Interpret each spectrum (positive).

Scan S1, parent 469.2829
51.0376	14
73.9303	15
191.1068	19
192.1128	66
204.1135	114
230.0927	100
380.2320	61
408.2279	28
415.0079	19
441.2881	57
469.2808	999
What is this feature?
Unassigned. It comes off at 48.2 min.

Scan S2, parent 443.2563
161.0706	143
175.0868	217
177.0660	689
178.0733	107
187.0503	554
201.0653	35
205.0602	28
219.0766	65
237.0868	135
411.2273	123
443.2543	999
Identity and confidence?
Unassigned. It comes off at 48.2 min.

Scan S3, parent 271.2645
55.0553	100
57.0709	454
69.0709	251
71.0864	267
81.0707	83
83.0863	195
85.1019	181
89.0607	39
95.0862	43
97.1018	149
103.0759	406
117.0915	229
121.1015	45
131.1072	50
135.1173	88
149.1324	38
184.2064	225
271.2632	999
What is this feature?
Likely formula C17H34O2 ([M+H]+, ion C17H35O2+). It comes off at 48.3 min.
Chance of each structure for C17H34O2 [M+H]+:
Methyl hexadecanoate, CCCCCCCCCCCCCCCC(=O)OC 0.38
something else 0.62
Fragment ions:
m/z 55.0553 C4H7+
m/z 57.0709 C4H9+
m/z 69.0709 C5H9+
m/z 71.0864 C5H11+
m/z 81.0707 C6H9+
m/z 83.0863 C6H11+
m/z 85.1019 C6H13+
m/z 95.0862 C7H11+
m/z 97.1018 C7H13+
m/z 103.0759 C5H11O2+
m/z 117.0915 C6H13O2+
m/z 121.1015 C9H13+
m/z 131.1072 C7H15O2+
m/z 135.1173 C10H15+
m/z 149.1324 C11H17+
m/z 271.2632 C17H35O2+ (precursor)

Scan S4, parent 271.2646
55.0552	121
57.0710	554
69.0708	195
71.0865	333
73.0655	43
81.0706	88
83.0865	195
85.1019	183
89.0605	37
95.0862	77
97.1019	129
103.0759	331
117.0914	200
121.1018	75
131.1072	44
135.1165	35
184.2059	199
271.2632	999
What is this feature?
Likely formula C17H34O2 ([M+H]+, ion C17H35O2+). It comes off at 48.3 min.
Chance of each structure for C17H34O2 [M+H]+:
Methyl hexadecanoate, CCCCCCCCCCCCCCCC(=O)OC 0.38
something else 0.62
Fragment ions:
m/z 55.0552 C4H7+
m/z 57.0710 C4H9+
m/z 69.0708 C5H9+
m/z 71.0865 C5H11+
m/z 73.0655 C4H9O+
m/z 81.0706 C6H9+
m/z 83.0865 C6H11+
m/z 85.1019 C6H13+
m/z 95.0862 C7H11+
m/z 97.1019 C7H13+
m/z 103.0759 C5H11O2+
m/z 117.0914 C6H13O2+
m/z 121.1018 C9H13+
m/z 131.1072 C7H15O2+
m/z 271.2632 C17H35O2+ (precursor)

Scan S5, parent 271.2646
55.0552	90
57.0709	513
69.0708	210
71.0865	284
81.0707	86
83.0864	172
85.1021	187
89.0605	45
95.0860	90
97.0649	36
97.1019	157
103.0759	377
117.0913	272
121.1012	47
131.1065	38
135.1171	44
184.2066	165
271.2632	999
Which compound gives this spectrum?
Likely formula C17H34O2 ([M+H]+, ion C17H35O2+). Class: Fatty Acyls. It comes off at 48.4 min.
Chance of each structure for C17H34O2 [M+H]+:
Methyl hexadecanoate, CCCCCCCCCCCCCCCC(=O)OC 0.38
something else 0.62
Fragment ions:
m/z 55.0552 C4H7+
m/z 57.0709 C4H9+
m/z 69.0708 C5H9+
m/z 71.0865 C5H11+
m/z 81.0707 C6H9+
m/z 83.0864 C6H11+
m/z 85.1021 C6H13+
m/z 95.0860 C7H11+
m/z 97.0649 C6H9O+
m/z 97.1019 C7H13+
m/z 103.0759 C5H11O2+
m/z 117.0913 C6H13O2+
m/z 121.1012 C9H13+
m/z 131.1065 C7H15O2+
m/z 135.1171 C10H15+
m/z 271.2632 C17H35O2+ (precursor)

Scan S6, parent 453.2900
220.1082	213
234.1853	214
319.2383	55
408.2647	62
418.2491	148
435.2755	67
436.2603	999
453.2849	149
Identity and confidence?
Not annotated. It comes off at 48.4 min.

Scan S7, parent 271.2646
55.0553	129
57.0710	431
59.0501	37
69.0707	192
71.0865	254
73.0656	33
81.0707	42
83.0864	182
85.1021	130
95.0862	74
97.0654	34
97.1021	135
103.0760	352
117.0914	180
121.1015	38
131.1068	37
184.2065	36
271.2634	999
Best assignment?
Likely formula C17H34O2 ([M+H]+, ion C17H35O2+). It comes off at 48.5 min.
Chance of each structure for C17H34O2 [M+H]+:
Methyl hexadecanoate, CCCCCCCCCCCCCCCC(=O)OC 0.38
something else 0.62
Fragment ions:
m/z 55.0553 C4H7+
m/z 57.0710 C4H9+
m/z 59.0501 C3H7O+
m/z 69.0707 C5H9+
m/z 71.0865 C5H11+
m/z 73.0656 C4H9O+
m/z 81.0707 C6H9+
m/z 83.0864 C6H11+
m/z 85.1021 C6H13+
m/z 95.0862 C7H11+
m/z 97.0654 C6H9O+
m/z 97.1021 C7H13+
m/z 103.0760 C5H11O2+
m/z 117.0914 C6H13O2+
m/z 121.1015 C9H13+
m/z 131.1068 C7H15O2+
m/z 271.2634 C17H35O2+ (precursor)

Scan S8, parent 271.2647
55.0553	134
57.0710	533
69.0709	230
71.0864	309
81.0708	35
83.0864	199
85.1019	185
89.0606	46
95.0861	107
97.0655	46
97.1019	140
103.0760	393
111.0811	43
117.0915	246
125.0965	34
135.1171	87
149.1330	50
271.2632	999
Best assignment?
Likely formula C17H34O2 ([M+H]+, ion C17H35O2+). It comes off at 48.5 min.
Chance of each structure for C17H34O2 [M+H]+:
Methyl hexadecanoate, CCCCCCCCCCCCCCCC(=O)OC 0.38
something else 0.62
Fragment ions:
m/z 55.0553 C4H7+
m/z 57.0710 C4H9+
m/z 69.0709 C5H9+
m/z 71.0864 C5H11+
m/z 81.0708 C6H9+
m/z 83.0864 C6H11+
m/z 85.1019 C6H13+
m/z 95.0861 C7H11+
m/z 97.0655 C6H9O+
m/z 97.1019 C7H13+
m/z 103.0760 C5H11O2+
m/z 111.0811 C7H11O+
m/z 117.0915 C6H13O2+
m/z 125.0965 C8H13O+
m/z 135.1171 C10H15+
m/z 149.1330 C11H17+
m/z 271.2632 C17H35O2+ (precursor)

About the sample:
Organism or sample type: Streptomyces coelicolor
Acquired on: Diones UltiMate 3000
Preparation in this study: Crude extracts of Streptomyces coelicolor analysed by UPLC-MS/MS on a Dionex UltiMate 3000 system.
Project: Streptomyces data August 2019
MassIVE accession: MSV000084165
